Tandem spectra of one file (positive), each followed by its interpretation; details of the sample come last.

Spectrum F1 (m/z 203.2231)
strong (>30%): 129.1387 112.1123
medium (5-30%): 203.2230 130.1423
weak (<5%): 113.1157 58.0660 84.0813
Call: C10H26N4, seen as [M+H]+. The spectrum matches Spermine, C(CCN)NCCCCNCCCN (MSI level 2). Class: Organonitrogen compounds. Eluted at 0.0 min.
Peak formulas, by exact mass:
  58.0660 C3H8N+
  84.0813 C5H10N+
  129.1387 C7H17N2+ loss of C3H10N2
  203.2230 C10H27N4+ precursor

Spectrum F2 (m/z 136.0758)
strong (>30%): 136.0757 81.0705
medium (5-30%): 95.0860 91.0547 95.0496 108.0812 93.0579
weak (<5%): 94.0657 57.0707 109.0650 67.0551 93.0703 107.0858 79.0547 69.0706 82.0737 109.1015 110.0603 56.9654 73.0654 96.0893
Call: Ion formula C8H10NO+; adduct and structure open. Estimated probability 0.96. Eluted at 0.0 min.
Peak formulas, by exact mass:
  67.0551 C5H7+ loss of C3H3NO
  69.0706 C5H9+ loss of C3HNO
  79.0547 C6H7+ loss of C2H3NO
  81.0705 C6H9+ loss of C2HNO
  91.0547 C7H7+ loss of CH3NO
  93.0579 C6H7N+•
  93.0703 C7H9+ loss of HNCO
  94.0657 C6H8N+ loss of C2H2O
  95.0496 C6H7O+ loss of C2H3N
  108.0812 C7H10N+ loss of CO
  109.0650 C7H9O+ loss of HCN
  136.0757 C8H10NO+ precursor

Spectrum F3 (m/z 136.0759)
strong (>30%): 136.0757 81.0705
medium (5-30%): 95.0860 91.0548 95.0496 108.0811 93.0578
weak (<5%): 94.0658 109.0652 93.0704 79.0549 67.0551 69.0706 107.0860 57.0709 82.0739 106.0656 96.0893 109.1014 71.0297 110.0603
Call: Ion formula C8H10NO+; adduct and structure open. Estimated probability 0.96. Eluted at 0.4 min.
Peak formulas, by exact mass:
  67.0551 C5H7+ loss of C3H3NO
  69.0706 C5H9+ loss of C3HNO
  79.0549 C6H7+ loss of C2H3NO
  81.0705 C6H9+ loss of C2HNO
  91.0548 C7H7+ loss of CH3NO
  93.0578 C6H7N+•
  93.0704 C7H9+ loss of HNCO
  94.0658 C6H8N+ loss of C2H2O
  95.0496 C6H7O+ loss of C2H3N
  106.0656 C7H8N+ loss of CH2O
  108.0811 C7H10N+ loss of CO
  109.0652 C7H9O+ loss of HCN
  136.0757 C8H10NO+ precursor

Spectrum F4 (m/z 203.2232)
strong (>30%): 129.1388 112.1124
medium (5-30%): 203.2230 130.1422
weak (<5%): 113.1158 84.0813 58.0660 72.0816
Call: Level 2: Spermine | C10H26N4 | [M+H]+ | C(CN)CNCCCCNCCCN. Class: Organic nitrogen compounds / Organonitrogen compounds. Eluted at 0.6 min.
Peak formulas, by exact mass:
  58.0660 C3H8N+
  72.0816 C4H10N+
  84.0813 C5H10N+
  129.1388 C7H17N2+ loss of C3H10N2
  203.2230 C10H27N4+ precursor

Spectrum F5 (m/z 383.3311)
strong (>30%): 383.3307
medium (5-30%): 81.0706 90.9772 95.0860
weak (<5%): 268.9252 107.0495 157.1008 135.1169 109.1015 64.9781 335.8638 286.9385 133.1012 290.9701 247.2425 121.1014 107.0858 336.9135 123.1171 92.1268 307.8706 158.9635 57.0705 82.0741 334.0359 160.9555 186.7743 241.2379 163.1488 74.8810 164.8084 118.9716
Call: Ion formula C27H43O+; adduct and structure open. Estimated probability 0.96. Eluted at 0.7 min.
Peak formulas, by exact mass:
  57.0705 C4H9+
  81.0706 C6H9+
  95.0860 C7H11+
  107.0495 C7H7O+
  107.0858 C8H11+
  109.1015 C8H13+
  121.1014 C9H13+
  123.1171 C9H15+
  133.1012 C10H13+
  135.1169 C10H15+
  157.1008 C12H13+
  163.1488 C12H19+
  247.2425 C18H31+
  383.3307 C27H43O+ precursor
Ranked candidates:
  alfacalcidol, C=C1C(=CC=C2CCCC3(C)C2CCC3C(C)CCCC(C)C)CC(O)CC1O as [M+H-H2O]+ 24%
  7alpha,25-dihydroxycholesterol, CC(CCCC(C)(C)O)C1CCC2C3C(O)C=C4CC(O)CCC4(C)C3CCC12C as [M+H-2H2O]+ 13%
  CC(C)CCCC(C)C1CCC2C3C(C=O)=C4C=CCCC4(C)C3CCC12C as [M+H]+ 10%
  not listed 53%

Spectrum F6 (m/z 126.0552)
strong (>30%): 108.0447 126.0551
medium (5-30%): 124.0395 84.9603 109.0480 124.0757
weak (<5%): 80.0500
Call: Ion formula C6H8NO2+; adduct and structure open. Estimated probability 1.00. Eluted at 1.2 min.
Peak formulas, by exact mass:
  108.0447 C6H6NO+ loss of H2O
  126.0551 C6H8NO2+ precursor

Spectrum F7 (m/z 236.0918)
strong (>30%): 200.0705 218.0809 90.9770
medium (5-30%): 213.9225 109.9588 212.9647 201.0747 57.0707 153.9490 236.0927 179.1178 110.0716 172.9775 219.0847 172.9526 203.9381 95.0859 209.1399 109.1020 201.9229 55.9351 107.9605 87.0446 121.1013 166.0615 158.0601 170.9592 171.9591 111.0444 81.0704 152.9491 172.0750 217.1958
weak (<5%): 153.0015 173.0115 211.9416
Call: Ion formula C12H14NO4+; adduct and structure open. Estimated probability 0.91. Eluted at 1.4 min.
Peak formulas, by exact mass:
  57.0707 C4H9+
  81.0704 C6H9+
  87.0446 C4H7O2+
  95.0859 C7H11+
  111.0444 C6H7O2+
  121.1013 C9H13+
  158.0601 C10H8NO+ loss of C2H6O3
  200.0705 C12H10NO2+ loss of 2 H2O
  218.0809 C12H12NO3+ loss of H2O
  236.0927 C12H14NO4+ precursor

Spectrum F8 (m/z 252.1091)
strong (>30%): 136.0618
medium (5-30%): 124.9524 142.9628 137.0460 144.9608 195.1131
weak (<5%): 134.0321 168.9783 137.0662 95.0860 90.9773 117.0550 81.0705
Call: C10H14N5O3+; most likely C10H13N5O3 as [M+H]+. No structure assigned. Estimated probability 0.99. Eluted at 1.4 min.
Peak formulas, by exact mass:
  95.0860 C7H11+
  136.0618 C5H6N5+
  137.0460 C5H5N4O+
Ranked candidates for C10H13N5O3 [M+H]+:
  cordycepin, Nc1ncnc2c1ncn2C1OC(CO)CC1O 10%
  Deoxyadenosine, Nc1ncnc2c1ncn2C1CC(O)C(CO)O1 4%
  not listed 86%

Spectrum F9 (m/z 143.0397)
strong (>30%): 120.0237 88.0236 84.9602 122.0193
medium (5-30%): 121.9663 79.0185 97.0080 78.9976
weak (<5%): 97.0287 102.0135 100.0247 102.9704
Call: No annotation. Eluted at 1.8 min.

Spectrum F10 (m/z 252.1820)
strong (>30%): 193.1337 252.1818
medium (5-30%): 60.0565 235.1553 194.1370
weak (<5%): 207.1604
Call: C12H22N5O+; most likely C12H21N5O as [M+H]+. No structure assigned. Estimated probability 0.96. Eluted at 3.4 min.
Peak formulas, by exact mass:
  193.1337 C11H17N2O+ loss of CH5N3
  235.1553 C12H19N4O+ loss of NH3
  252.1818 C12H22N5O+ precursor
Ranked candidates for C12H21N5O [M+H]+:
  Arglecin, CC(C)Cc1ncc(CCCNC(=N)N)[nH]c1=O 21%
  CC(C)C1C(=O)C(CCCNC(=N)N)=NC=C1N 8%
  C=C1NC(CCCN=C(N)N)C(=O)N2CCCC12 (in silico) 3%
  not listed 68%

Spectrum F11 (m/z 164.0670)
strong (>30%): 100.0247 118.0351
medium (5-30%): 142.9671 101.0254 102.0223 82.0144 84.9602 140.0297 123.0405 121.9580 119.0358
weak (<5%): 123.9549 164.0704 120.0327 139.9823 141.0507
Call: No annotation. Eluted at 3.6 min.

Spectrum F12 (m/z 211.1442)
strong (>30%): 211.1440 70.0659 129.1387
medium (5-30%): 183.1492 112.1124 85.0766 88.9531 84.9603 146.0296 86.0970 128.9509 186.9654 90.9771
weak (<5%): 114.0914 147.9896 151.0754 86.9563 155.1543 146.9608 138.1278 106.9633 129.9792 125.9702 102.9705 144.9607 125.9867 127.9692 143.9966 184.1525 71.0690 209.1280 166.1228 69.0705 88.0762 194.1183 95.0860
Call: Ion formula C11H19N2O2+; adduct and structure open. Estimated probability 1.00. Eluted at 3.9 min.
Peak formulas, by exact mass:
  69.0705 C5H9+
  70.0659 C4H8N+
  85.0766 C4H9N2+
  86.0970 C5H12N+
  88.0762 C4H10NO+
  95.0860 C7H11+
  112.1124 C7H14N+ loss of C4H5NO2
  114.0914 C6H12NO+ loss of C5H7NO
  129.1387 C7H17N2+ loss of C4H2O2
  138.1278 C9H16N+ loss of C2H3NO2
  151.0754 C9H11O2+ loss of C2H8N2
  155.1543 C9H19N2+ loss of C2O2
  166.1228 C10H16NO+ loss of CH3NO
  183.1492 C10H19N2O+ loss of CO
  194.1183 C11H16NO2+ loss of NH3
  211.1440 C11H19N2O2+ precursor

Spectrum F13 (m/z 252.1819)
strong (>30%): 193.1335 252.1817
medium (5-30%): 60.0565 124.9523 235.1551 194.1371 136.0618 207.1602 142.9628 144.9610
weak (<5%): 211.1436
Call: C12H22N5O+; most likely C12H21N5O as [M+H]+. No structure assigned. Estimated probability 0.93. Eluted at 4.0 min.
Peak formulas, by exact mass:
  136.0618 C5H6N5+
  193.1335 C11H17N2O+ loss of CH5N3
  207.1602 C11H19N4+ loss of CH3NO
  235.1551 C12H19N4O+ loss of NH3
  252.1817 C12H22N5O+ precursor
Ranked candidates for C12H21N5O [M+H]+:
  Arglecin, CC(C)Cc1ncc(CCCNC(=N)N)[nH]c1=O 21%
  CC(C)C1C(=O)C(CCCNC(=N)N)=NC=C1N 8%
  C=C1NC(CCCN=C(N)N)C(=O)N2CCCC12 (in silico) 3%
  not listed 68%

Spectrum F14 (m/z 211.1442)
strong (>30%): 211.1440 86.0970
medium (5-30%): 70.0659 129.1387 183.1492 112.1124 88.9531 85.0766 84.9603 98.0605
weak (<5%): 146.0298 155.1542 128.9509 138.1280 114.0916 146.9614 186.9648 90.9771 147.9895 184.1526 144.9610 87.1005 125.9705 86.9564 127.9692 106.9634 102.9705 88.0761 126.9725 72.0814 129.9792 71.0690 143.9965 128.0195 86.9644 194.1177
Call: Ion formula C11H19N2O2+; adduct and structure open. Likely class: Carboxylic acids and derivatives. Estimated probability 1.00. Eluted at 4.3 min.
Peak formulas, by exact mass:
  70.0659 C4H8N+
  85.0766 C4H9N2+
  86.0970 C5H12N+
  88.0761 C4H10NO+
  98.0605 C5H8NO+
  112.1124 C7H14N+ loss of C4H5NO2
  114.0916 C6H12NO+ loss of C5H7NO
  129.1387 C7H17N2+ loss of C4H2O2
  138.1280 C9H16N+ loss of C2H3NO2
  155.1542 C9H19N2+ loss of C2O2
  183.1492 C10H19N2O+ loss of CO
  211.1440 C11H19N2O2+ precursor
Ranked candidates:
  Cyclo(proline-leucine), CC(C)CC1NC(=O)C2CCCN2C1=O as [M+H]+ 10%
  Pro-ile, CCC(C)C(NC(=O)C1CCCN1)C(=O)O as [M+H-H2O]+ 4%
  not listed 86%

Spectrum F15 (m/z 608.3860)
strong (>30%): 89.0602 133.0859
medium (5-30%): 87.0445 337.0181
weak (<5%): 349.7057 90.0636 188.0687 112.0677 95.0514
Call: [M+NH4]+ of C26H54O14: HO-PEG13-OH, OCCOCCOCCOCCOCCOCCOCCOCCOCCOCCOCCOCCOCCO. Likely class: Organooxygen compounds. Estimated probability 0.95. Eluted at 4.7 min.
Peak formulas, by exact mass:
  87.0445 C4H7O2+
  89.0602 C4H9O2+
  133.0859 C6H13O3+
Ranked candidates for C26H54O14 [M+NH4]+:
  HO-PEG13-OH, OCCOCCOCCOCCOCCOCCOCCOCCOCCOCCOCCOCCOCCO 95%
  not listed 5%

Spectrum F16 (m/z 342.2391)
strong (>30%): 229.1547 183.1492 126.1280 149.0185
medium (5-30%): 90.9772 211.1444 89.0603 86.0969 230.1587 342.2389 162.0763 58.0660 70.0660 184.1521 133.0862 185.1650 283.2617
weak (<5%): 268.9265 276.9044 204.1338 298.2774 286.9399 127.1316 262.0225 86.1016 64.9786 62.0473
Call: C17H32N3O4+; most likely C17H31N3O4 as [M+H]+. No structure assigned. Likely class: Carboxylic acids and derivatives. Estimated probability 0.97. Eluted at 5.3 min.
Peak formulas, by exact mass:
  58.0660 C3H8N+
  70.0660 C4H8N+
  86.0969 C5H12N+
  126.1280 C8H16N+
  162.0763 C6H12NO4+
  183.1492 C10H19N2O+
  185.1650 C10H21N2O+
  204.1338 C8H18N3O3+
  211.1444 C11H19N2O2+
  229.1547 C11H21N2O3+
  342.2389 C17H32N3O4+ precursor
Ranked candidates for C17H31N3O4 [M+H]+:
  diprotin A, CCC(C)C(N)C(=O)N1CCCC1C(=O)NC(C(=O)O)C(C)CC 21%
  CCC(C)C(NC(=O)C1CCCN1C(=O)C(N)C(C)(C)C)C(=O)O 7%
  Leu-Pro-Ile, CCC(C)C(NC(=O)C1CCCN1C(=O)C(N)CC(C)C)C(=O)O 6%
  Ile-Pro-Leu, CCC(C)C(N)C(=O)N1CCCC1C(=O)NC(CC(C)C)C(=O)O 6%
  not listed 60%

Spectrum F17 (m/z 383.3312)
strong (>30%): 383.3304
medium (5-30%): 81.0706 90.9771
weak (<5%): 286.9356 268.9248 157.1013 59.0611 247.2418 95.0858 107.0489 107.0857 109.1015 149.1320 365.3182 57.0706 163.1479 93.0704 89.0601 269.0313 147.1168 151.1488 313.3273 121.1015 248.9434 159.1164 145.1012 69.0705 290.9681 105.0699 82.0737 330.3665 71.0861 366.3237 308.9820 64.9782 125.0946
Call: Ion formula C27H43O+; adduct and structure open. Estimated probability 0.99. Eluted at 5.6 min.
Peak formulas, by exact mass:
  57.0706 C4H9+
  69.0705 C5H9+
  71.0861 C5H11+
  81.0706 C6H9+
  93.0704 C7H9+
  95.0858 C7H11+
  105.0699 C8H9+
  107.0489 C7H7O+
  107.0857 C8H11+
  109.1015 C8H13+
  121.1015 C9H13+
  145.1012 C11H13+
  147.1168 C11H15+
  149.1320 C11H17+
  151.1488 C11H19+
  157.1013 C12H13+
  159.1164 C12H15+
  163.1479 C12H19+
  247.2418 C18H31+
  383.3304 C27H43O+ precursor
Ranked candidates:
  7alpha,25-dihydroxycholesterol, CC(CCCC(C)(C)O)C1CCC2C3C(O)C=C4CC(O)CCC4(C)C3CCC12C as [M+H-2H2O]+ 11%
  CC(C)CCCC(C)C1CCC2C3C(C=O)=C4C=CCCC4(C)C3CCC12C as [M+H]+ 11%
  alfacalcidol, C=C1C(=CC=C2CCCC3(C)C2CCC3C(C)CCCC(C)C)CC(O)CC1O as [M+H-H2O]+ 9%
  7-Oxocholesterol, CC(C)CCCC(C)C1CCC2C3C(=O)C=C4CC(O)CCC4(C)C3CCC12C as [M+H-H2O]+ 4%
  not listed 65%

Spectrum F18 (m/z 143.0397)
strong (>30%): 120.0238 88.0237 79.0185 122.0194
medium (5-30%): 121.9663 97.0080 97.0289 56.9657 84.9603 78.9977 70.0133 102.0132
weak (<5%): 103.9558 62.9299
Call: No annotation. Eluted at 6.2 min.

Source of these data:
Organism: Streptomyces nojiriensis
Acquired on: Q Exactive HF
Study design: Test upload of LC-MS data from Streptomyces nojiriensis, strain JCM3382, with three runs that appear to be replicates.
Strain: JCM3382
Dataset: Test upload 20210730 test Data set
